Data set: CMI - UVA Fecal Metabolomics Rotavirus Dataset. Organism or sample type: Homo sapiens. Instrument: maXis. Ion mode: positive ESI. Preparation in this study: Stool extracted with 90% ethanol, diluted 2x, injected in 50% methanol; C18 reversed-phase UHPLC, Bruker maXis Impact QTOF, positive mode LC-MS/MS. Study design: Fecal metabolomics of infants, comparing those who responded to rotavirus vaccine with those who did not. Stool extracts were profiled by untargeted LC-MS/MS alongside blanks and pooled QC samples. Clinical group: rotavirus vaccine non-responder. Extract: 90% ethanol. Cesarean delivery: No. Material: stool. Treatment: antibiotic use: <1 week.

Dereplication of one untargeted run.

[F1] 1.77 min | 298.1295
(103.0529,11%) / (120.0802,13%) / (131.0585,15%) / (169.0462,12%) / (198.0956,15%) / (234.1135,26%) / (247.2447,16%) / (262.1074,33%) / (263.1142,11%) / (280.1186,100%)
Composition C14H20NO6+; not identified further.
Annotated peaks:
- 120.0802 = C8H10N+
- 234.1135 = C13H16NO3+ loss of CH2O2 + H2O
- 262.1074 = C14H16NO4+ loss of 2 H2O
- 280.1186 = C14H18NO5+ loss of H2O

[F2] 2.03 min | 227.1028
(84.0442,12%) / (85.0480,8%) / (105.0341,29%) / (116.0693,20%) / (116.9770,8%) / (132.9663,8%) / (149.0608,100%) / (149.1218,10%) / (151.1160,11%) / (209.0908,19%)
Composition C10H15N2O4+; not identified further.
Annotated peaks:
- 84.0442 = C4H6NO+
- 105.0341 = C7H5O+
- 149.0608 = C9H9O2+ loss of CH6N2O2

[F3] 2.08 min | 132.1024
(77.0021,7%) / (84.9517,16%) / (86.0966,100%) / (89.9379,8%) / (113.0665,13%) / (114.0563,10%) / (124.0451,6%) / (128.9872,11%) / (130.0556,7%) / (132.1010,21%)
C6H14NO2+; most likely C6H13NO2 as [M+H]+. No structure assigned.
Annotated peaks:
- 86.0966 = C5H12N+ loss of CH2O2
- 132.1010 = C6H14NO2+ precursor
Ranked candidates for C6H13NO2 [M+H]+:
- Isoleucine, CCC(C)C(N)C(=O)O (0.21)
- Leucine, CC(C)CC(N)C(=O)O (0.05)
- something else (0.74)

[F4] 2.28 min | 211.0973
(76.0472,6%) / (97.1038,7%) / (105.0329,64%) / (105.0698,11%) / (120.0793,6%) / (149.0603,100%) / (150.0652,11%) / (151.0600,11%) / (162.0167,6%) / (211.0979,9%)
C11H15O4+; most likely C11H14O4 as [M+H]+. No structure assigned.
Annotated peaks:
- 105.0329 = C7H5O+
- 105.0698 = C8H9+
- 149.0603 = C9H9O2+ loss of C2H6O2
- 211.0979 = C11H15O4+ precursor
Ranked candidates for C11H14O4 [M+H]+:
- 2-(2-Hydroxyethoxy)ethyl benzoate, O=C(OCCOCCO)c1ccccc1 (0.30)
- 2-(methoxymethoxy)ethyl benzoate, COCOCCOC(=O)c1ccccc1 (0.30)
- something else (0.40)

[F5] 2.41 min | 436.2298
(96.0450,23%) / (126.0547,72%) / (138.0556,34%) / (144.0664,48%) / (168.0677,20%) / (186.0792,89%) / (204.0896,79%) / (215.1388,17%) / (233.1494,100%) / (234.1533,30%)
C18H34N3O9+; most likely C18H33N3O9 as [M+H]+. No structure assigned.
Annotated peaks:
- 96.0450 = C5H6NO+
- 126.0547 = C6H8NO2+
- 138.0556 = C7H8NO2+
- 144.0664 = C6H10NO3+
- 168.0677 = C11H8N2+•
- 186.0792 = C11H10N2O+•
- 204.0896 = C11H12N2O2+•
- 215.1388 = C10H19N2O3+
- 233.1494 = C10H21N2O4+
Ranked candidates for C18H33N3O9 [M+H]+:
- CC(=O)NC1C(OC(C)C(N)C(=O)NC(CC(C)C)C(=O)O)OC(CO)C(O)C1O (in silico) (0.10)
- CCC(C)C(NC(=O)C(N)C(C)OC1OC(CO)C(O)C(O)C1NC(C)=O)C(=O)O (in silico) (0.06)
- something else (0.84)

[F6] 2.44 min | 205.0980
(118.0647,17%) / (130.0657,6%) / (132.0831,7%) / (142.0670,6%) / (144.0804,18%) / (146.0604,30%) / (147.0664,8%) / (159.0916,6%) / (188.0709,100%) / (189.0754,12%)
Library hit: Tryptophan; C11H12N2O2; [M+H]+; NC(Cc1c[nH]c2ccccc12)C(=O)O. Alternative with the same formula: O=C(O)CNCc1c[nH]c2ccccc12.
Annotated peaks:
- 118.0647 = C8H8N+ loss of C3H5NO2
- 130.0657 = C9H8N+ loss of C2H5NO2
- 144.0804 = C10H10N+ loss of CH3NO2
- 146.0604 = C9H8NO+ loss of C2H5NO
- 159.0916 = C10H11N2+ loss of CH2O2
- 188.0709 = C11H10NO2+ loss of NH3

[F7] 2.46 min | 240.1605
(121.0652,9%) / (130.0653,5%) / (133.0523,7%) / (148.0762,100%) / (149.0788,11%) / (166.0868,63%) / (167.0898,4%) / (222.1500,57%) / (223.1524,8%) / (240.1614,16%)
Neutral formula C13H21NO3 ([M+H]+); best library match Salbutamol, SMILES CC(C)(C)NCC(O)c1ccc(O)c(CO)c1.
Annotated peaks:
- 121.0652 = C8H9O+
- 130.0653 = C9H8N+
- 166.0868 = C9H12NO2+ loss of C4H10O
- 222.1500 = C13H20NO2+ loss of H2O
- 240.1614 = C13H22NO3+ precursor

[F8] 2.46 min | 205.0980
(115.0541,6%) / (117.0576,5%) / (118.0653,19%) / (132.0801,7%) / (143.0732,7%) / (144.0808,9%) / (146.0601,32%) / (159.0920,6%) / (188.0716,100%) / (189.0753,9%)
[M+H]+ of Tryptophan (C11H12N2O2); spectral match. NC(Cc1c[nH]c2ccccc12)C(=O)O Alternative with the same formula: O=C(O)CNCc1c[nH]c2ccccc12.
Annotated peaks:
- 115.0541 = C9H7+ loss of C2H6N2O2
- 118.0653 = C8H8N+ loss of C3H5NO2
- 132.0801 = C9H10N+ loss of C2H3NO2
- 144.0808 = C10H10N+ loss of CH3NO2
- 146.0601 = C9H8NO+ loss of C2H5NO
- 159.0920 = C10H11N2+ loss of CH2O2
- 188.0716 = C11H10NO2+ loss of NH3

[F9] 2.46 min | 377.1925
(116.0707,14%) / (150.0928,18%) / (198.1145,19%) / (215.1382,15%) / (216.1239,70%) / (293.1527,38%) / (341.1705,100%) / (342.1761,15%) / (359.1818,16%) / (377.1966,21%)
C16H29N2O8+; most likely C16H28N2O8 as [M+H]+. No structure assigned.
Annotated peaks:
- 116.0707 = C5H10NO2+
- 216.1239 = C10H18NO4+
- 341.1705 = C16H25N2O6+ loss of 2 H2O
- 359.1818 = C16H27N2O7+ loss of H2O
- 377.1966 = C16H29N2O8+ precursor
Ranked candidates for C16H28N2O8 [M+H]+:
- CC(C)C(NCC(=O)C(O)C(O)C(O)CO)C(=O)N1CCCC1C(=O)O (in silico) (0.14)
- something else (0.86)

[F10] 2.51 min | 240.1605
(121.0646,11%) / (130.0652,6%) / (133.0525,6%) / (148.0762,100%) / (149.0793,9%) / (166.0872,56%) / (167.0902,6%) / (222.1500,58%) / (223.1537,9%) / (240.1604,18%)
Salbutamol, C13H21NO3, [M+H]+, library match (level 2). SMILES CC(C)(C)NCC(O)c1ccc(O)c(CO)c1.
Annotated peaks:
- 121.0646 = C8H9O+
- 130.0652 = C9H8N+
- 166.0872 = C9H12NO2+ loss of C4H10O
- 222.1500 = C13H20NO2+ loss of H2O
- 240.1604 = C13H22NO3+ precursor

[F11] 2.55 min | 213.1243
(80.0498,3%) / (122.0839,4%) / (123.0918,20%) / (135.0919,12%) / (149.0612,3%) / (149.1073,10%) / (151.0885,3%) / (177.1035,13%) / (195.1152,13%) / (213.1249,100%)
Composition C10H17N2O3+; not identified further.
Annotated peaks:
- 80.0498 = C5H6N+
- 122.0839 = C7H10N2+•
- 123.0918 = C7H11N2+ loss of C3H6O3
- 135.0919 = C8H11N2+ loss of C2H6O3
- 149.1073 = C9H13N2+ loss of CH2O2 + H2O
- 177.1035 = C10H13N2O+ loss of 2 H2O
- 213.1249 = C10H17N2O3+ precursor
Ranked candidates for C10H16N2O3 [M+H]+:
- CCc1nc(C(O)CO)cnc1CCO (in silico) (0.08)
- CCCc1nc(C(=O)O)c(C(C)(C)O)[nH]1 (0.04)
- something else (0.88)

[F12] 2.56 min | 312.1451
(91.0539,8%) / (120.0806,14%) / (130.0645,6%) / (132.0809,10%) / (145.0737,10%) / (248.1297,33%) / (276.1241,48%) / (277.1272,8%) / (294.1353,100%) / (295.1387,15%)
C15H22NO6+; most likely C15H21NO6 as [M+H]+. No structure assigned.
Annotated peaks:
- 91.0539 = C7H7+
- 120.0806 = C8H10N+
- 130.0645 = C9H8N+
- 132.0809 = C9H10N+
- 248.1297 = C14H18NO3+ loss of CH2O2 + H2O
- 276.1241 = C15H18NO4+ loss of 2 H2O
- 294.1353 = C15H20NO5+ loss of H2O
Ranked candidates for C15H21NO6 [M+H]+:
- CC1OC(O)(CNC(Cc2ccccc2)C(=O)O)C(O)C1O (in silico) (0.13)
- something else (0.87)

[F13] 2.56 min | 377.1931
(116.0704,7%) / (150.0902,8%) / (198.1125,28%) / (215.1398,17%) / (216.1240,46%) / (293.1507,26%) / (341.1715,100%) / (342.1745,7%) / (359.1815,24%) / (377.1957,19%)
C16H29N2O8+; most likely C16H28N2O8 as [M+H]+. No structure assigned.
Annotated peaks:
- 116.0704 = C5H10NO2+
- 198.1125 = C10H16NO3+
- 215.1398 = C10H19N2O3+
- 216.1240 = C10H18NO4+
- 293.1507 = C15H21N2O4+ loss of CH8O4
- 341.1715 = C16H25N2O6+ loss of 2 H2O
- 359.1815 = C16H27N2O7+ loss of H2O
Ranked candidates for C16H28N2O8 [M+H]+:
- CC(C)C(NCC(=O)C(O)C(O)C(O)CO)C(=O)N1CCCC1C(=O)O (in silico) (0.11)
- something else (0.89)

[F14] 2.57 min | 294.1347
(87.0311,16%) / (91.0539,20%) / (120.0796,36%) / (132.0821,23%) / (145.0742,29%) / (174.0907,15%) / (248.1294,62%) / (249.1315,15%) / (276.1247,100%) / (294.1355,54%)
Composition C15H20NO5+; not identified further.
Annotated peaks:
- 91.0539 = C7H7+
- 174.0907 = C11H12NO+
- 248.1294 = C14H18NO3+ loss of CH2O2
- 276.1247 = C15H18NO4+ loss of H2O
- 294.1355 = C15H20NO5+ precursor

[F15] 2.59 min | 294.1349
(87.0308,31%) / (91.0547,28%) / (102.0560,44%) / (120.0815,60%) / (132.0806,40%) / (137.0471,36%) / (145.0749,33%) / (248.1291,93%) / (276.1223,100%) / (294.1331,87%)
Composition C15H20NO5+; not identified further.
Annotated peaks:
- 91.0547 = C7H7+
- 102.0560 = C4H8NO2+
- 120.0815 = C8H10N+
- 132.0806 = C9H10N+
- 137.0471 = C7H7NO2+•
- 248.1291 = C14H18NO3+ loss of CH2O2
- 276.1223 = C15H18NO4+ loss of H2O
- 294.1331 = C15H20NO5+ precursor

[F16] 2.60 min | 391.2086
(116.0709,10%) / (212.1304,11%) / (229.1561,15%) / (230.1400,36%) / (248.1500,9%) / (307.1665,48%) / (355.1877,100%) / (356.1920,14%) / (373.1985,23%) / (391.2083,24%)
C17H31N2O8+; most likely C17H30N2O8 as [M+H]+. No structure assigned.
Annotated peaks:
- 116.0709 = C5H10NO2+
- 212.1304 = C14H16N2+•
- 229.1561 = C11H21N2O3+
- 230.1400 = C11H20NO4+
- 248.1500 = C11H22NO5+
- 307.1665 = C16H23N2O4+ loss of CH8O4
- 355.1877 = C17H27N2O6+ loss of 2 H2O
- 373.1985 = C17H29N2O7+ loss of H2O
- 391.2083 = C17H31N2O8+ precursor
Ranked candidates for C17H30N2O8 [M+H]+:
- CC(C)CC(NCC(=O)C(O)C(O)C(O)CO)C(=O)N1CCCC1C(=O)O (in silico) (0.17)
- CCC(C)C(NCC(=O)C(O)C(O)C(O)CO)C(=O)N1CCCC1C(=O)O (in silico) (0.03)
- something else (0.80)

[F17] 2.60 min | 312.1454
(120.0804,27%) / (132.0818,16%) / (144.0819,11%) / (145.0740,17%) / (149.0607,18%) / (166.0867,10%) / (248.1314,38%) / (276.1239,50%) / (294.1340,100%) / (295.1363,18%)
C15H22NO6+; most likely C15H21NO6 as [M+H]+. No structure assigned.
Annotated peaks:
- 120.0804 = C8H10N+
- 132.0818 = C9H10N+
- 144.0819 = C10H10N+
- 149.0607 = C9H9O2+
- 166.0867 = C9H12NO2+
- 276.1239 = C15H18NO4+ loss of 2 H2O
- 294.1340 = C15H20NO5+ loss of H2O
Ranked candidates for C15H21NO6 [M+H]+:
- CC1OC(O)(CNC(Cc2ccccc2)C(=O)O)C(O)C1O (in silico) (0.13)
- something else (0.87)

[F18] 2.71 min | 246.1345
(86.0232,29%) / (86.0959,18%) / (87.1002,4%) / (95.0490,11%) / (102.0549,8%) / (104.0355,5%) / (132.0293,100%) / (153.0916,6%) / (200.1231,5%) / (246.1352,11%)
C11H20NO5+; most likely C11H19NO5 as [M+H]+. No structure assigned.
Annotated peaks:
- 86.0232 = C3H4NO2+
- 86.0959 = C5H12N+
- 95.0490 = C6H7O+
- 102.0549 = C4H8NO2+
- 132.0293 = C4H6NO4+
- 153.0916 = C9H13O2+ loss of C2H7NO3
- 246.1352 = C11H20NO5+ precursor
Ranked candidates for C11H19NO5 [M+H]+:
- CCCCCC(=O)CC(NCC(=O)O)C(=O)O (in silico) (0.20)
- something else (0.80)

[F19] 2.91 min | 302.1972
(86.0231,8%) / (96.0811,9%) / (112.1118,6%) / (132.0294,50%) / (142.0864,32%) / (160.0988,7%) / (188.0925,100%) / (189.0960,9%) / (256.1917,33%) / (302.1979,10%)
C15H28NO5+; most likely C15H27NO5 as [M+H]+. No structure assigned. Class: Carboxylic acids and derivatives.
Annotated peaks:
- 86.0231 = C3H4NO2+
- 96.0811 = C6H10N+
- 112.1118 = C7H14N+
- 132.0294 = C4H6NO4+
- 142.0864 = C7H12NO2+
- 188.0925 = C8H14NO4+
- 256.1917 = C14H26NO3+ loss of CH2O2
- 302.1979 = C15H28NO5+ precursor

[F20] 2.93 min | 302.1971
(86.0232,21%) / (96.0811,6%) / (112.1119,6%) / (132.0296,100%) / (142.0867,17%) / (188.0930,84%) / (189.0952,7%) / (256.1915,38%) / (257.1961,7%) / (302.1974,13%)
C15H28NO5+; most likely C15H27NO5 as [M+H]+. No structure assigned.
Annotated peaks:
- 86.0232 = C3H4NO2+
- 96.0811 = C6H10N+
- 112.1119 = C7H14N+
- 132.0296 = C4H6NO4+
- 142.0867 = C7H12NO2+
- 188.0930 = C8H14NO4+
- 256.1915 = C14H26NO3+ loss of CH2O2
- 302.1974 = C15H28NO5+ precursor

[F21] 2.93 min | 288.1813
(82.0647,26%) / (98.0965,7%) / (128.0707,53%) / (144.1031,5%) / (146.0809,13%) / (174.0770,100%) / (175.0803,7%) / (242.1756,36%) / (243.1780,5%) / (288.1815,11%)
C14H26NO5+; most likely C14H25NO5 as [M+H]+. No structure assigned. Class: Carboxylic acids and derivatives.
Annotated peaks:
- 82.0647 = C5H8N+
- 98.0965 = C6H12N+
- 128.0707 = C6H10NO2+
- 144.1031 = C7H14NO2+
- 146.0809 = C6H12NO3+
- 174.0770 = C7H12NO4+
- 242.1756 = C13H24NO3+ loss of CH2O2
- 288.1815 = C14H26NO5+ precursor

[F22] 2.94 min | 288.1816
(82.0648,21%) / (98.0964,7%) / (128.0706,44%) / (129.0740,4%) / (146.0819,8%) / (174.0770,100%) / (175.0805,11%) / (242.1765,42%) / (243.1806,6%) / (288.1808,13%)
C14H26NO5+; most likely C14H25NO5 as [M+H]+. No structure assigned.
Annotated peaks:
- 82.0648 = C5H8N+
- 98.0964 = C6H12N+
- 128.0706 = C6H10NO2+
- 146.0819 = C6H12NO3+
- 174.0770 = C7H12NO4+
- 242.1765 = C13H24NO3+ loss of CH2O2
- 288.1808 = C14H26NO5+ precursor

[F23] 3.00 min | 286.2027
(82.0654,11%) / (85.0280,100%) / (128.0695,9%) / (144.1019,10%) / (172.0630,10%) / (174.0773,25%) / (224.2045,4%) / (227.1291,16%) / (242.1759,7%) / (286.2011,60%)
Lipid: CAR 8:1 (C15H27NO4, [M+H]+). Double-bond position and branching are not determined.
Annotated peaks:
- 82.0654 = C5H8N+
- 85.0280 = C4H5O2+
- 144.1019 = C7H14NO2+
- 174.0773 = C7H12NO4+
- 227.1291 = C12H19O4+ loss of C3H9N
- 242.1759 = C13H24NO3+ loss of C2H4O
- 286.2011 = C15H28NO4+ precursor

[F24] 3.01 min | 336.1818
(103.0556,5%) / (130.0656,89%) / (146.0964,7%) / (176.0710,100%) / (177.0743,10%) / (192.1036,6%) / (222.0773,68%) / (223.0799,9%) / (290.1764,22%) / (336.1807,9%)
C18H26NO5+; most likely C18H25NO5 as [M+H]+. No structure assigned.
Annotated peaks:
- 130.0656 = C9H8N+
- 146.0964 = C10H12N+
- 176.0710 = C10H10NO2+
- 222.0773 = C11H12NO4+
- 290.1764 = C17H24NO3+ loss of CH2O2
- 336.1807 = C18H26NO5+ precursor
Ranked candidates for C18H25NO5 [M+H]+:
- CCCCCC(=O)CC(NC(Cc1ccccc1)C(=O)O)C(=O)O (in silico) (0.17)
- something else (0.83)

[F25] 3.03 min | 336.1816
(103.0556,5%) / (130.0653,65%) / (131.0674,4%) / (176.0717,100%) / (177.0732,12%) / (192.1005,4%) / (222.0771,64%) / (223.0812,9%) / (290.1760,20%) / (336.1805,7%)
C18H26NO5+; most likely C18H25NO5 as [M+H]+. No structure assigned.
Annotated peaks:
- 130.0653 = C9H8N+
- 176.0717 = C10H10NO2+
- 222.0771 = C11H12NO4+
- 290.1760 = C17H24NO3+ loss of CH2O2
- 336.1805 = C18H26NO5+ precursor
Ranked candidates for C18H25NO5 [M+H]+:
- CCCCCC(=O)CC(NC(Cc1ccccc1)C(=O)O)C(=O)O (in silico) (0.17)
- something else (0.83)

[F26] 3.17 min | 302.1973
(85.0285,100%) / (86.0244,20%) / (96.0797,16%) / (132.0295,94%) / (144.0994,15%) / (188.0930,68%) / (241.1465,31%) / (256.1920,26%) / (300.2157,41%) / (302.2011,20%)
Composition C15H28NO5+; not identified further.
Annotated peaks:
- 85.0285 = C4H5O2+
- 86.0244 = C3H4NO2+
- 132.0295 = C4H6NO4+
- 188.0930 = C8H14NO4+
- 256.1920 = C14H26NO3+ loss of CH2O2

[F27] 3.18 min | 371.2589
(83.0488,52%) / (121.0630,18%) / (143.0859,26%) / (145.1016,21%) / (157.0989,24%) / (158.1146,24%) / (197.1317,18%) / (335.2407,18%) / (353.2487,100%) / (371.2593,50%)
Composition C24H35O3+; not identified further.
Annotated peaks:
- 83.0488 = C5H7O+
- 143.0859 = C11H11+
- 145.1016 = C11H13+
- 353.2487 = C24H33O2+ loss of H2O
- 371.2593 = C24H35O3+ precursor

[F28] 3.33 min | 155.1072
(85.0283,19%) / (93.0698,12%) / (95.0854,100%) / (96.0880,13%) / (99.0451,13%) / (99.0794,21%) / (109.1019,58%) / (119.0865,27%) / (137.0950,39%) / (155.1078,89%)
C9H15O2+; most likely C9H14O2 as [M+H]+. No structure assigned.
Annotated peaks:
- 85.0283 = C4H5O2+ loss of C5H10
- 93.0698 = C7H9+ loss of C2H6O2
- 95.0854 = C7H11+ loss of C2H4O2
- 99.0451 = C5H7O2+ loss of C4H8
- 109.1019 = C8H13+ loss of CH2O2
- 119.0865 = C9H11+ loss of 2 H2O
- 155.1078 = C9H15O2+ precursor
Ranked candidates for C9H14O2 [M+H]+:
- 5-pent-1-enyloxolan-2-one, CCCC=CC1CCC(=O)O1 (0.14)
- 5-(3-methylbut-1-enyl)oxolan-2-one, CC(C)C=CC1CCC(=O)O1 (0.04)
- something else (0.82)

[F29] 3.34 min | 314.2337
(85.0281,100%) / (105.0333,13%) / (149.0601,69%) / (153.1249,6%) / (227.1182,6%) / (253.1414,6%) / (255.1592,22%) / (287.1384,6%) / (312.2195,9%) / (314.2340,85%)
Composition C17H32NO4+; not identified further. Class: Fatty Acyls.
Annotated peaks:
- 85.0281 = C4H5O2+
- 105.0333 = C7H5O+
- 149.0601 = C9H9O2+
- 255.1592 = C14H23O4+ loss of C3H9N
- 314.2340 = C17H32NO4+ precursor

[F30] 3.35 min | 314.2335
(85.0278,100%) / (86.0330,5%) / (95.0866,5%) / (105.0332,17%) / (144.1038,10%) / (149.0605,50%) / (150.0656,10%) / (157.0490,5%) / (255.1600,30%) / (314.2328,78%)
Composition C17H32NO4+; not identified further.
Annotated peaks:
- 85.0278 = C4H5O2+
- 95.0866 = C7H11+
- 105.0332 = C7H5O+
- 149.0605 = C9H9O2+
- 157.0490 = C7H9O4+
- 255.1600 = C14H23O4+ loss of C3H9N
- 314.2328 = C17H32NO4+ precursor
